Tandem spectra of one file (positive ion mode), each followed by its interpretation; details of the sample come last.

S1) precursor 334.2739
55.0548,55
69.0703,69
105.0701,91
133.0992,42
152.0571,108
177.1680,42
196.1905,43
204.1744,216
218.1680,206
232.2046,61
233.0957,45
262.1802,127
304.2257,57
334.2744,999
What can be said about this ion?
The ion is C21H36NO2+. Estimated probability 0.95. Retention 3.6 min.
Fragment ions: 55.0548 C4H7+; 69.0703 C5H9+; 105.0701 C8H9+; 204.1744 C14H22N+ loss of C7H14O2; 218.1680 C15H22O+•; 262.1802 C16H24NO2+ loss of C5H12; 334.2744 C21H36NO2+ (precursor)
Chance of each structure: CC1CCC(C(C)C)C(OCC(O)CNC(C)c2ccccc2)C1 as [M+H]+ 0.08; pregnenolone, CC(=O)C1CCC2C3CC=C4CC(O)CCC4(C)C3CCC12C as [M+NH4]+ 0.08; not listed 0.84

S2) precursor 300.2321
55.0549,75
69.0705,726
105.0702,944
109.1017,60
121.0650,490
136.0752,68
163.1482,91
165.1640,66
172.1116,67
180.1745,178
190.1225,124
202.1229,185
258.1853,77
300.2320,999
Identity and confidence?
The ion is C20H30NO+. Estimated probability 0.93. Retention 3.6 min.
Fragment ions: 55.0549 C4H7+; 69.0705 C5H9+; 105.0702 C8H9+ loss of C12H21NO; 109.1017 C8H13+ loss of C12H17NO; 121.0650 C8H9O+ loss of C12H21N; 136.0752 C8H10NO+ loss of C12H20; 163.1482 C12H19+ loss of C8H11NO; 165.1640 C12H21+ loss of C8H9NO; 172.1116 C12H14N+ loss of C8H16O; 180.1745 C12H22N+ loss of C8H8O; 190.1225 C12H16NO+ loss of C8H14; 202.1229 C13H16NO+ loss of C7H14; 258.1853 C17H24NO+ loss of C3H6; 300.2320 C20H30NO+ (precursor)

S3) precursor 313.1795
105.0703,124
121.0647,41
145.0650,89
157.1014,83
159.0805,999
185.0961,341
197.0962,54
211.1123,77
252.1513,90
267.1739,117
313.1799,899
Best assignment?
The ion is C20H25O3+. Likely class: Prenol lipids. Estimated probability 1.00. Retention 3.6 min.
Fragment ions: 105.0703 C8H9+; 121.0647 C8H9O+ loss of C12H16O2; 145.0650 C10H9O+ loss of C10H16O2; 157.1014 C12H13+ loss of C8H12O3; 159.0805 C11H11O+ loss of C9H14O2; 185.0961 C13H13O+ loss of C7H12O2; 197.0962 C14H13O+ loss of C6H12O2; 211.1123 C15H15O+ loss of C5H10O2; 313.1799 C20H25O3+ (precursor)

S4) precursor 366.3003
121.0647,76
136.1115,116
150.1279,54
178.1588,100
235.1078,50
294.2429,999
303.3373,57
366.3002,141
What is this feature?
The ion is C22H40NO3+. Estimated probability 0.99. Retention 3.7 min.
Fragment ions: 121.0647 C8H9O+; 136.1115 C9H14N+; 150.1279 C10H16N+; 178.1588 C12H20N+ loss of C10H20O3; 294.2429 C18H32NO2+ loss of C4H8O; 366.3002 C22H40NO3+ (precursor)

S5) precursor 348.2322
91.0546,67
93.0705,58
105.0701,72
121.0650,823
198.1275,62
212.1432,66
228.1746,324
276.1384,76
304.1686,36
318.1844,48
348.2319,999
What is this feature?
The ion is C24H30NO+. Estimated probability 1.00. Retention 3.7 min.
Fragment ions: 91.0546 C7H7+; 93.0705 C7H9+; 105.0701 C8H9+; 121.0650 C8H9O+; 198.1275 C14H16N+ loss of C10H14O; 212.1432 C15H18N+ loss of C9H12O; 228.1746 C16H22N+ loss of C8H8O; 276.1384 C19H18NO+ loss of C5H12; 348.2319 C24H30NO+ (precursor)

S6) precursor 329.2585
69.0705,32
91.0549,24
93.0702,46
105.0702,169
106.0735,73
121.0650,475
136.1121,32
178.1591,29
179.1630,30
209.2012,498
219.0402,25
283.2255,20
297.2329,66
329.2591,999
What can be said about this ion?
The ion is C21H33N2O+. Estimated probability 0.98. Retention 3.7 min.
Fragment ions: 69.0705 C5H9+; 91.0549 C7H7+; 93.0702 C7H9+; 105.0702 C8H9+; 121.0650 C8H9O+; 136.1121 C9H14N+ loss of C12H19NO; 178.1591 C12H20N+ loss of C9H13NO; 209.2012 C13H25N2+ loss of C8H8O; 297.2329 C20H29N2+ loss of CH4O; 329.2591 C21H33N2O+ (precursor)

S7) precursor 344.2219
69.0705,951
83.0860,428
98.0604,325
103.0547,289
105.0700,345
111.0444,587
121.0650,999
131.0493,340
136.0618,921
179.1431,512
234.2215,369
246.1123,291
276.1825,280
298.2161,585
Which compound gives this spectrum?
The ion is C21H30NO3+. Estimated probability 1.00. Retention 3.7 min.
Fragment ions: 69.0705 C5H9+; 83.0860 C6H11+; 98.0604 C5H8NO+; 103.0547 C8H7+; 105.0700 C8H9+; 111.0444 C6H7O2+; 121.0650 C8H9O+; 131.0493 C9H7O+; 179.1431 C12H19O+ loss of C9H11NO2; 246.1123 C14H16NO3+ loss of C7H14

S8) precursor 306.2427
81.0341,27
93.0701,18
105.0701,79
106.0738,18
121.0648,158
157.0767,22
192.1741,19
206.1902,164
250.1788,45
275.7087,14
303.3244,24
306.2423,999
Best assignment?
The ion is C19H32NO2+. Estimated probability 0.99. Retention 3.7 min.
Fragment ions: 81.0341 C5H5O+; 93.0701 C7H9+; 105.0701 C8H9+; 121.0648 C8H9O+ loss of C11H23NO; 206.1902 C14H24N+ loss of C5H8O2; 306.2423 C19H32NO2+ (precursor)

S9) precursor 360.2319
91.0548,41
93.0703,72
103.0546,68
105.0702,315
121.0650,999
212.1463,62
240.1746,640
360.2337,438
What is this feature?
Ion formula probably C25H30NO+. Estimated probability 0.63. Retention 3.7 min.
Fragment ions: 91.0548 C7H7+; 93.0703 C7H9+; 103.0546 C8H7+; 105.0702 C8H9+; 121.0650 C8H9O+; 240.1746 C17H22N+ loss of C8H8O; 360.2337 C25H30NO+ (precursor)

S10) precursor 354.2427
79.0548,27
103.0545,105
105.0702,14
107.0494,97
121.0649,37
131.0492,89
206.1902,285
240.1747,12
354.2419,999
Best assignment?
The ion is C23H32NO2+. Estimated probability 0.99. Retention 3.7 min.
Fragment ions: 79.0548 C6H7+; 103.0545 C8H7+; 105.0702 C8H9+; 107.0494 C7H7O+; 121.0649 C8H9O+; 131.0492 C9H7O+; 206.1902 C14H24N+ loss of C9H8O2; 240.1747 C17H22N+ loss of C6H10O2; 354.2419 C23H32NO2+ (precursor)

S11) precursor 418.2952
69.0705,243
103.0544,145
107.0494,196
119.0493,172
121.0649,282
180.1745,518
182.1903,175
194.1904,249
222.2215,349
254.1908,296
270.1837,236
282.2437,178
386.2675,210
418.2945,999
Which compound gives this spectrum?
The ion is C25H40NO4+. Estimated probability 0.98. Retention 3.7 min.
Fragment ions: 69.0705 C5H9+; 103.0544 C8H7+; 107.0494 C7H7O+; 119.0493 C8H7O+; 121.0649 C8H9O+; 180.1745 C12H22N+; 182.1903 C12H24N+; 194.1904 C13H24N+; 222.2215 C15H28N+ loss of C10H12O4; 254.1908 C18H24N+ loss of C7H16O4; 282.2437 C17H32NO2+ loss of C8H8O2; 418.2945 C25H40NO4+ (precursor)

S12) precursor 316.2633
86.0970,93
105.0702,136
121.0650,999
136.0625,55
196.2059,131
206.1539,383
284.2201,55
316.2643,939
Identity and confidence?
The ion is C21H34NO+. Estimated probability 0.94. Retention 3.7 min.
Fragment ions: 86.0970 C5H12N+; 105.0702 C8H9+; 121.0650 C8H9O+ loss of C13H25N; 196.2059 C13H26N+ loss of C8H8O; 206.1539 C13H20NO+ loss of C8H14; 316.2643 C21H34NO+ (precursor)

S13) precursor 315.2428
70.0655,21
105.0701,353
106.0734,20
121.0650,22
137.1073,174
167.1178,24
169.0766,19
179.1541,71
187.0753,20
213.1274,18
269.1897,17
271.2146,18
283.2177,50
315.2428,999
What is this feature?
The ion is C20H31N2O+. Estimated probability 0.95. Retention 3.8 min.
Fragment ions: 70.0655 C4H8N+; 105.0701 C8H9+; 121.0650 C8H9O+ loss of C12H22N2; 137.1073 C8H13N2+ loss of C12H18O; 167.1178 C9H15N2O+ loss of C11H16; 169.0766 C11H9N2+ loss of C9H22O; 179.1541 C11H19N2+ loss of C9H12O; 213.1274 C15H17O+ loss of C5H14N2; 283.2177 C19H27N2+ loss of CH4O; 315.2428 C20H31N2O+ (precursor)

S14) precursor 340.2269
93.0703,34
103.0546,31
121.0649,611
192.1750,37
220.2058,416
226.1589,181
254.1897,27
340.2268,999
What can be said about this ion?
Ion C22H30NO2+, likely [M+H]+ of C22H29NO2; structure open. Estimated probability 0.97. Retention 3.8 min.
Fragment ions: 93.0703 C7H9+; 103.0546 C8H7+; 121.0649 C8H9O+; 192.1750 C13H22N+ loss of C9H8O2; 220.2058 C15H26N+ loss of C7H4O2; 226.1589 C16H20N+ loss of C6H10O2; 340.2268 C22H30NO2+ (precursor)
Chance of each structure for C22H29NO2 [M+H]+: N-[2-(4-hydroxyphenyl)ethyl]-8-phenyloctanamide, O=C(CCCCCCCc1ccccc1)NCCc1ccc(O)cc1 0.44; CC(C)(C)c1ccc(CCCNC(Cc2ccccc2)C(=O)O)cc1 0.12; not listed 0.44

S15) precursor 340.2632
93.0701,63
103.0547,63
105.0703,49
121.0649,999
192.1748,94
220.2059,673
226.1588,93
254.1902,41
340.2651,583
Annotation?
Ion C23H34NO+, likely [M+H]+ of C23H33NO; structure open. Estimated probability 0.86. Retention 3.8 min.
Fragment ions: 93.0701 C7H9+; 103.0547 C8H7+; 105.0703 C8H9+; 121.0649 C8H9O+; 192.1748 C13H22N+ loss of C10H12O; 220.2059 C15H26N+ loss of C8H8O; 226.1588 C16H20N+ loss of C7H14O; 254.1902 C18H24N+ loss of C5H10O; 340.2651 C23H34NO+ (precursor)
Chance of each structure for C23H33NO [M+H]+: Oc1ccc(CCNCCCCCCCCCc2ccccc2)cc1 (in silico) 0.11; CCCCCCCN(CCc1ccccc1)CCc1ccc(O)cc1 (in silico) 0.03; not listed 0.86

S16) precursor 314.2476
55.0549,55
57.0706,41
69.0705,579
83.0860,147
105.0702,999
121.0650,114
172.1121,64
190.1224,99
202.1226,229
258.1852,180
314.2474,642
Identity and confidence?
The ion is C21H32NO+. Estimated probability 0.94. Retention 3.9 min.
Fragment ions: 55.0549 C4H7+; 57.0706 C4H9+; 69.0705 C5H9+; 83.0860 C6H11+; 105.0702 C8H9+; 121.0650 C8H9O+ loss of C13H23N; 172.1121 C12H14N+ loss of C9H18O; 190.1224 C12H16NO+ loss of C9H16; 202.1226 C13H16NO+ loss of C8H16; 258.1852 C17H24NO+ loss of C4H8; 314.2474 C21H32NO+ (precursor)

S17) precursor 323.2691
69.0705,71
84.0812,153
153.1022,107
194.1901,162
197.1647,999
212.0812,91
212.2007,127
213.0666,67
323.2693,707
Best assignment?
The ion is C19H35N2O2+. Estimated probability 0.90. Retention 3.9 min.
Fragment ions: 69.0705 C5H9+; 84.0812 C5H10N+; 153.1022 C8H13N2O+ loss of C11H22O; 194.1901 C13H24N+ loss of C6H11NO2; 197.1647 C11H21N2O+ loss of C8H14O; 212.2007 C13H26NO+ loss of C6H9NO; 323.2693 C19H35N2O2+ (precursor)

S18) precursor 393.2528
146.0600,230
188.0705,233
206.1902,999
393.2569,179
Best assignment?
The ion is C25H33N2O2+. Estimated probability 0.99. Retention 3.9 min.
Fragment ions: 146.0600 C9H8NO+; 188.0705 C11H10NO2+; 206.1902 C14H24N+ loss of C11H9NO2; 393.2569 C25H33N2O2+ (precursor)

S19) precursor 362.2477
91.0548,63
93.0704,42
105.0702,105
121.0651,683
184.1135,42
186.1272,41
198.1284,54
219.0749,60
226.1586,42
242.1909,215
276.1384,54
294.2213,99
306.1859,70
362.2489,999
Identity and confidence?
The ion is C25H32NO+. Estimated probability 0.99. Retention 3.9 min.
Fragment ions: 91.0548 C7H7+; 93.0704 C7H9+; 105.0702 C8H9+; 121.0651 C8H9O+; 184.1135 C13H14N+ loss of C12H18O; 198.1284 C14H16N+ loss of C11H16O; 242.1909 C17H24N+ loss of C8H8O; 276.1384 C19H18NO+ loss of C6H14; 306.1859 C21H24NO+ loss of C4H8; 362.2489 C25H32NO+ (precursor)

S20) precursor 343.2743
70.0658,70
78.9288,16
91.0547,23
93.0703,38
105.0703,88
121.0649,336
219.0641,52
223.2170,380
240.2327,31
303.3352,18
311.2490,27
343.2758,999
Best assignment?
The ion is C22H35N2O+. Estimated probability 0.99. Retention 3.9 min.
Fragment ions: 70.0658 C4H8N+; 91.0547 C7H7+; 93.0703 C7H9+; 105.0703 C8H9+; 121.0649 C8H9O+; 223.2170 C14H27N2+ loss of C8H8O; 240.2327 C15H30NO+ loss of C7H5N; 311.2490 C21H31N2+ loss of CH4O; 343.2758 C22H35N2O+ (precursor)

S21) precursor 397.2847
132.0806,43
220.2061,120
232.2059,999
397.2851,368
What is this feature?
Ion C25H37N2O2+, likely [M+H]+ of C25H36N2O2; structure open. Estimated probability 0.87. Retention 4.0 min.
Fragment ions: 132.0806 C9H10N+; 220.2061 C15H26N+ loss of C10H11NO2; 232.2059 C16H26N+ loss of C9H11NO2; 397.2851 C25H37N2O2+ (precursor)

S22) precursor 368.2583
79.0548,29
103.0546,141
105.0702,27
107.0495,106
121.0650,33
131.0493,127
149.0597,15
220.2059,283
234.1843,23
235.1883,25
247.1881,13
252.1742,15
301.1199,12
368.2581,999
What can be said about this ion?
Ion C24H34NO2+, likely [M+H]+ of C24H33NO2; structure open. Estimated probability 0.84. Retention 4.0 min.
Fragment ions: 79.0548 C6H7+; 103.0546 C8H7+; 105.0702 C8H9+; 107.0495 C7H7O+; 121.0650 C8H9O+; 131.0493 C9H7O+; 149.0597 C9H9O2+; 220.2059 C15H26N+ loss of C9H8O2; 368.2581 C24H34NO2+ (precursor)

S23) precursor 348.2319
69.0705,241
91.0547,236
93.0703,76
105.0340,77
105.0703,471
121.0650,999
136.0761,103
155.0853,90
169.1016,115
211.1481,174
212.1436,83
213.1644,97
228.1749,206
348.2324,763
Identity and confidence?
The ion is C24H30NO+. Estimated probability 1.00. Retention 4.0 min.
Fragment ions: 69.0705 C5H9+; 91.0547 C7H7+; 93.0703 C7H9+; 105.0340 C7H5O+; 105.0703 C8H9+; 121.0650 C8H9O+; 136.0761 C8H10NO+; 155.0853 C12H11+ loss of C12H19NO; 169.1016 C13H13+ loss of C11H17NO; 211.1481 C16H19+ loss of C8H11NO; 212.1436 C15H18N+ loss of C9H12O; 213.1644 C16H21+ loss of C8H9NO; 228.1749 C16H22N+ loss of C8H8O; 348.2324 C24H30NO+ (precursor)

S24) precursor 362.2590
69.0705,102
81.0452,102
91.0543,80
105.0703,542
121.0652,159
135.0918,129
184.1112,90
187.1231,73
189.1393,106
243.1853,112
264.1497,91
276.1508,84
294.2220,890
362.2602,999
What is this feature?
Precursor ion composition C24H32N3+; no structure assigned. Retention 4.0 min.
Fragment ions: 69.0705 C5H9+; 81.0452 C4H5N2+; 91.0543 C7H7+; 105.0703 C8H9+; 135.0918 C8H11N2+; 187.1231 C12H15N2+ loss of C12H17N; 189.1393 C12H17N2+ loss of C12H15N; 243.1853 C16H23N2+ loss of C8H9N; 264.1497 C17H18N3+ loss of C7H14; 276.1508 C18H18N3+ loss of C6H14; 294.2220 C21H28N+ loss of C3H4N2; 362.2602 C24H32N3+ (precursor)

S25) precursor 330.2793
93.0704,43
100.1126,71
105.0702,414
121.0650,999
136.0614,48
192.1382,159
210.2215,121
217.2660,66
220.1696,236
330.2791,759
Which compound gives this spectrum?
The ion is C22H36NO+. Estimated probability 0.93. Retention 4.1 min.
Fragment ions: 93.0704 C7H9+; 100.1126 C6H14N+; 105.0702 C8H9+; 121.0650 C8H9O+; 192.1382 C12H18NO+ loss of C10H18; 210.2215 C14H28N+ loss of C8H8O; 220.1696 C14H22NO+ loss of C8H14; 330.2791 C22H36NO+ (precursor)

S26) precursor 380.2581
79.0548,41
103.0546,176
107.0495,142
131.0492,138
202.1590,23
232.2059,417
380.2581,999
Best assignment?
The ion is C25H34NO2+. Estimated probability 0.99. Retention 4.1 min.
Fragment ions: 79.0548 C6H7+; 103.0546 C8H7+; 107.0495 C7H7O+; 131.0492 C9H7O+; 202.1590 C14H20N+ loss of C11H14O2; 232.2059 C16H26N+ loss of C9H8O2; 380.2581 C25H34NO2+ (precursor)

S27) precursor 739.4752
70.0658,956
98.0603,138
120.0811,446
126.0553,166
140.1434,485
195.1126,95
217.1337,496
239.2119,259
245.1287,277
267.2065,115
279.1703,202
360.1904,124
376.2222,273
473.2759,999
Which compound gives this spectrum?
Ion C40H63N6O7+, likely [M+H]+ of C40H62N6O7; structure open. Estimated probability 0.93. Retention 4.2 min.
Fragment ions: 70.0658 C4H8N+; 98.0603 C5H8NO+; 120.0811 C8H10N+; 126.0553 C6H8NO2+; 140.1434 C9H18N+; 195.1126 C10H15N2O2+; 217.1337 C13H17N2O+; 239.2119 C14H27N2O+; 245.1287 C14H17N2O2+; 279.1703 C15H23N2O3+; 473.2759 C25H37N4O5+

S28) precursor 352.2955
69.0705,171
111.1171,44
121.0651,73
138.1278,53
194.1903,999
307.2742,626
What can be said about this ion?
The ion is C20H38N3O2+. Likely class: Carboxylic acids and derivatives. Estimated probability 0.99. Retention 4.2 min.
Fragment ions: 69.0705 C5H9+; 111.1171 C8H15+; 121.0651 C8H9O+; 138.1278 C9H16N+; 194.1903 C13H24N+ loss of C7H14N2O2; 307.2742 C19H35N2O+ loss of CH3NO

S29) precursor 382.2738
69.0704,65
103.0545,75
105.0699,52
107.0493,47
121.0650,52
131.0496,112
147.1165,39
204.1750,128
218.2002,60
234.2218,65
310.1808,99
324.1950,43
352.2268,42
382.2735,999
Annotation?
The ion is C25H36NO2+. Estimated probability 0.98. Retention 4.2 min.
Fragment ions: 69.0704 C5H9+; 103.0545 C8H7+; 105.0699 C8H9+; 107.0493 C7H7O+; 121.0650 C8H9O+; 131.0496 C9H7O+; 147.1165 C11H15+; 204.1750 C14H22N+ loss of C11H14O2; 234.2218 C16H28N+ loss of C9H8O2; 310.1808 C20H24NO2+ loss of C5H12; 382.2735 C25H36NO2+ (precursor)

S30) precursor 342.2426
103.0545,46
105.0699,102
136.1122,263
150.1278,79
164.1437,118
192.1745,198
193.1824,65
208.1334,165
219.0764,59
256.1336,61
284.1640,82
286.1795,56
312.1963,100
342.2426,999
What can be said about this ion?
Ion C22H32NO2+, likely [M+H]+ of C22H31NO2; structure open. Estimated probability 0.93. Retention 4.3 min.
Fragment ions: 103.0545 C8H7+; 105.0699 C8H9+; 136.1122 C9H14N+; 150.1278 C10H16N+ loss of C12H16O2; 164.1437 C11H18N+ loss of C11H14O2; 192.1745 C13H22N+ loss of C9H10O2; 208.1334 C12H18NO2+ loss of C10H14; 256.1336 C16H18NO2+ loss of C6H14; 312.1963 C20H26NO2+ loss of C2H6; 342.2426 C22H32NO2+ (precursor)

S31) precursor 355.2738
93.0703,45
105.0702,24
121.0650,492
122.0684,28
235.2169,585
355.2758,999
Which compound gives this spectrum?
Level 4: C23H34N2O | [M+H]+. Retention 4.3 min.
Fragment ions: 93.0703 C7H9+; 105.0702 C8H9+; 121.0650 C8H9O+; 235.2169 C15H27N2+ loss of C8H8O; 355.2758 C23H35N2O+ (precursor)

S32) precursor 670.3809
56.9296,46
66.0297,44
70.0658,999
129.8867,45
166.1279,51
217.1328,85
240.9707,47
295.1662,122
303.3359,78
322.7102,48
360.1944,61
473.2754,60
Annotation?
Ion C35H52N5O8+, likely [M+H]+ of C35H51N5O8; structure open. Estimated probability 0.95. Retention 4.3 min.
Fragment ions: 70.0658 C4H8N+; 295.1662 C15H23N2O4+

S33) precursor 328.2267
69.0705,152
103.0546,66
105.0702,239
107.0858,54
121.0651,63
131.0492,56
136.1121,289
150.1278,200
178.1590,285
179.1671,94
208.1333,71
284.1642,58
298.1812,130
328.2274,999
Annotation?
Ion C21H30NO2+, likely [M+H]+ of C21H29NO2; structure open. Estimated probability 0.83. Retention 4.3 min.
Fragment ions: 69.0705 C5H9+; 103.0546 C8H7+; 105.0702 C8H9+; 107.0858 C8H11+; 121.0651 C8H9O+; 131.0492 C9H7O+ loss of C12H23NO; 136.1121 C9H14N+ loss of C12H16O2; 150.1278 C10H16N+ loss of C11H14O2; 178.1590 C12H20N+ loss of C9H10O2; 208.1333 C12H18NO2+ loss of C9H12; 298.1812 C19H24NO2+ loss of C2H6; 328.2274 C21H30NO2+ (precursor)

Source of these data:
Organism: Staphylococcus
Mass spectrometer: Q Exactive HF
Preparation in this study: Butanol extraction of culture supernatant; LC-MS/MS on Q Exactive HF.
This injection: medium: BHI
Dataset: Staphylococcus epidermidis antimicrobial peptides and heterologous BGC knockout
